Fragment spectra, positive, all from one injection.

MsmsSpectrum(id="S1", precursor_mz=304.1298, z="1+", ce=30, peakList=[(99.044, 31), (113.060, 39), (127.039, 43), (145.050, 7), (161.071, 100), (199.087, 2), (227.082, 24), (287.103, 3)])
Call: Best ion formula, uncertain: C15H18N3O4+. Eluted at 61 s.
Assigned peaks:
227.082 = C13H11N2O2+ (C2H7NO2 lost)
161.071 = C9H9N2O+ (C6H9NO3 lost)
145.050 = C6H9O4+ (C9H9N3 lost)
127.039 = C6H7O3+ (C9H11N3O lost)
113.060 = C6H9O2+ (C9H9N3O2 lost)
99.044 = C5H7O2+

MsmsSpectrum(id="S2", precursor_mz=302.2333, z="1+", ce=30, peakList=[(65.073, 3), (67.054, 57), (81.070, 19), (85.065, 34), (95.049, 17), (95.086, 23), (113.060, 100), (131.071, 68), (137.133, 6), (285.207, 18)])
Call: The ion is C16H32NO4+. Eluted at 60 s.
Assigned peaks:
285.207 = C16H29O4+ (NH3 lost)
137.133 = C10H17+ (C6H15NO4 lost)
131.071 = C6H11O3+ (C10H21NO lost)
113.060 = C6H9O2+ (C10H23NO2 lost)
95.086 = C7H11+
95.049 = C6H7O+
85.065 = C5H9O+
81.070 = C6H9+
67.054 = C5H7+

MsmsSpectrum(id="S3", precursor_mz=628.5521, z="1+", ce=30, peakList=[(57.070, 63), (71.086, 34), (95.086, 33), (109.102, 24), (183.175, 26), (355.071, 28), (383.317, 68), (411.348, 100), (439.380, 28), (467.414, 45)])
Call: triacylglycerol; TG 34:0; C37H70O6; [M+NH4]+. Sum composition; the individual chains are not resolved. Eluted at 56 s.
Assigned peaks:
439.380 = C27H51O4+ (C10H23NO2 lost)
411.348 = C25H47O4+
383.317 = C23H43O4+
183.175 = C12H23O+
109.102 = C8H13+
95.086 = C7H11+
71.086 = C5H11+
57.070 = C4H9+

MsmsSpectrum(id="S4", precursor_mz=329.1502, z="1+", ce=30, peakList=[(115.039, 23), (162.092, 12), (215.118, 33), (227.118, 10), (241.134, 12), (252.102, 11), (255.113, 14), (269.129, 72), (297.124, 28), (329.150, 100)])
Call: The ion is C18H21N2O4+. Eluted at 60 s.
Assigned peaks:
329.150 = C18H21N2O4+ precursor
297.124 = C17H17N2O3+ (CH4O lost)
269.129 = C16H17N2O2+ (C2H4O2 lost)
255.113 = C15H15N2O2+ (C3H6O2 lost)
252.102 = C16H14NO2+ (C2H7NO2 lost)
241.134 = C15H17N2O+ (C3H4O3 lost)
227.118 = C14H15N2O+ (C4H6O3 lost)
215.118 = C13H15N2O+ (C5H6O3 lost)
162.092 = C10H12NO+ (C8H9NO3 lost)
115.039 = C5H7O3+

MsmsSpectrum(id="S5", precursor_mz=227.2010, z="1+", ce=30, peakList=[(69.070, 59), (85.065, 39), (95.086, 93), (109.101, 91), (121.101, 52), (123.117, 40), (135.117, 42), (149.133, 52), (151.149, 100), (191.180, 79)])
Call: C14H27O2+; most likely C14H26O2 as [M+H]+. No structure assigned. Eluted at 60 s.
Assigned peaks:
191.180 = C14H23+ (2 H2O lost)
151.149 = C11H19+ (C3H8O2 lost)
149.133 = C11H17+ (C3H10O2 lost)
123.117 = C9H15+ (C5H12O2 lost)
121.101 = C9H13+ (C5H14O2 lost)
109.101 = C8H13+ (C6H14O2 lost)
95.086 = C7H11+ (C7H16O2 lost)
85.065 = C5H9O+ (C9H18O lost)
69.070 = C5H9+ (C9H18O2 lost)

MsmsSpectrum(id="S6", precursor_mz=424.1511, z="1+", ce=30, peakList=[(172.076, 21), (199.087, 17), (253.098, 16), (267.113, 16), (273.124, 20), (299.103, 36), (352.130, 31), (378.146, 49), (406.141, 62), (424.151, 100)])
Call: The ion is C22H22N3O6+. Eluted at 64 s.
Assigned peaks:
424.151 = C22H22N3O6+ precursor
406.141 = C22H20N3O5+ (H2O lost)
378.146 = C21H20N3O4+ (CH2O2 lost)
352.130 = C19H18N3O4+ (C3H4O2 lost)
299.103 = C16H15N2O4+ (C6H7NO2 lost)
273.124 = C15H17N2O3+ (C7H5NO3 lost)
267.113 = C16H15N2O2+ (C6H7NO4 lost)
253.098 = C15H13N2O2+ (C7H9NO4 lost)
199.087 = C12H11N2O+
172.076 = C11H10NO+

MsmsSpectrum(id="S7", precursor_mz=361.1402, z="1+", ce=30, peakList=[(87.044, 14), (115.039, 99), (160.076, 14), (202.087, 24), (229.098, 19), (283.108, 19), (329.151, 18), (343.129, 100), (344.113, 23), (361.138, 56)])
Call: The ion is C18H21N2O6+. Eluted at 64 s.
Assigned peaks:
361.138 = C18H21N2O6+ precursor
344.113 = C18H18NO6+ (NH3 lost)
343.129 = C18H19N2O5+ (H2O lost)
283.108 = C16H15N2O3+ (C2H6O3 lost)
229.098 = C13H13N2O2+ (C5H8O4 lost)
202.087 = C12H12NO2+ (C6H9NO4 lost)
160.076 = C10H10NO+
115.039 = C5H7O3+
87.044 = C4H7O2+

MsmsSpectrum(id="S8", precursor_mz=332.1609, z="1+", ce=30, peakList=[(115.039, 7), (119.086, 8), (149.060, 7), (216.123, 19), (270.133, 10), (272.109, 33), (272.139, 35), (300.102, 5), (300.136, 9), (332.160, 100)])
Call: The ion is C17H22N3O4+. This ion alone may not settle the call. Eluted at 62 s.
Assigned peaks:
332.160 = C17H22N3O4+ precursor
272.139 = C15H18N3O2+ (C2H4O2 lost)
216.123 = C10H18NO4+ (C7H4N2 lost)
149.060 = C9H9O2+ (C8H13N3O2 lost)
119.086 = C9H11+
115.039 = C5H7O3+

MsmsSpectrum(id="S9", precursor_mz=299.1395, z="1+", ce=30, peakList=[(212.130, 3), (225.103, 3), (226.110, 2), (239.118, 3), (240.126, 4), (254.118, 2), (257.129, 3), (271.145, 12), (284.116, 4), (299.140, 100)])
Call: Best ion formula, uncertain: C17H19N2O3+. Possibly formed in the source. Eluted at 63 s.
Assigned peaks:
299.140 = C17H19N2O3+ precursor
284.116 = C16H16N2O3+•
271.145 = C16H19N2O2+ (CO lost)
257.129 = C15H17N2O2+ (C2H2O lost)
254.118 = C16H16NO2+ (CH3NO lost)
240.126 = C15H16N2O+•
239.118 = C15H15N2O+ (C2H4O2 lost)
226.110 = C14H14N2O+•
225.103 = C14H13N2O+ (C3H6O2 lost)
212.130 = C14H16N2+•

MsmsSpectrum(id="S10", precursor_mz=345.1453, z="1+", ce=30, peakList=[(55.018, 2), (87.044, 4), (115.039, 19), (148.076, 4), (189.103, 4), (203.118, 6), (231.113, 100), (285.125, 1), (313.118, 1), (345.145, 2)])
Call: Best ion formula, uncertain: C18H21N2O5+. Eluted at 61 s.
Assigned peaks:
345.145 = C18H21N2O5+ precursor
231.113 = C13H15N2O2+ (C5H6O3 lost)
203.118 = C12H15N2O+ (C6H6O4 lost)
189.103 = C11H13N2O+ (C7H8O4 lost)
115.039 = C5H7O3+
87.044 = C4H7O2+

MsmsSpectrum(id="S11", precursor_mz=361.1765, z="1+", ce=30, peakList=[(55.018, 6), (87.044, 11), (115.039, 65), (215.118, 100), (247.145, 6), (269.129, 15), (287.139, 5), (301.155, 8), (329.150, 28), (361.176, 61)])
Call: Best ion formula, uncertain: C19H25N2O5+. Eluted at 61 s.
Assigned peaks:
361.176 = C19H25N2O5+ precursor
329.150 = C18H21N2O4+ (CH4O lost)
301.155 = C17H21N2O3+ (C2H4O2 lost)
287.139 = C16H19N2O3+ (C3H6O2 lost)
269.129 = C16H17N2O2+ (C3H8O3 lost)
247.145 = C14H19N2O2+ (C5H6O3 lost)
215.118 = C13H15N2O+ (C6H10O4 lost)
115.039 = C5H7O3+
87.044 = C4H7O2+
55.018 = C3H3O+

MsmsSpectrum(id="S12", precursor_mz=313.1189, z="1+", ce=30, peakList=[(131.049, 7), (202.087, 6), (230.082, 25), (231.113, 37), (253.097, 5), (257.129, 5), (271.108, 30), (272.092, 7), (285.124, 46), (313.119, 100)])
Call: Best ion formula, uncertain: C17H17N2O4+. Eluted at 62 s.
Assigned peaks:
313.119 = C17H17N2O4+ precursor
285.124 = C16H17N2O3+ (CO lost)
272.092 = C15H14NO4+ (C2H3N lost)
271.108 = C15H15N2O3+ (C2H2O lost)
257.129 = C15H17N2O2+ (C2O2 lost)
253.097 = C15H13N2O2+ (C2H4O2 lost)
231.113 = C13H15N2O2+ (C4H2O2 lost)
230.082 = C13H12NO3+ (C4H5NO lost)
202.087 = C12H12NO2+ (C5H5NO2 lost)
131.049 = C9H7O+ (C8H10N2O3 lost)

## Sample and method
Source: Homo sapiens
Acquired on: Thermo Q Exactive Plus Orbitrap
Time: time point 3
Material: jejunum lumen supernatant
Method: HILIC, positive mode
This injection: factor: Time point 3
Study: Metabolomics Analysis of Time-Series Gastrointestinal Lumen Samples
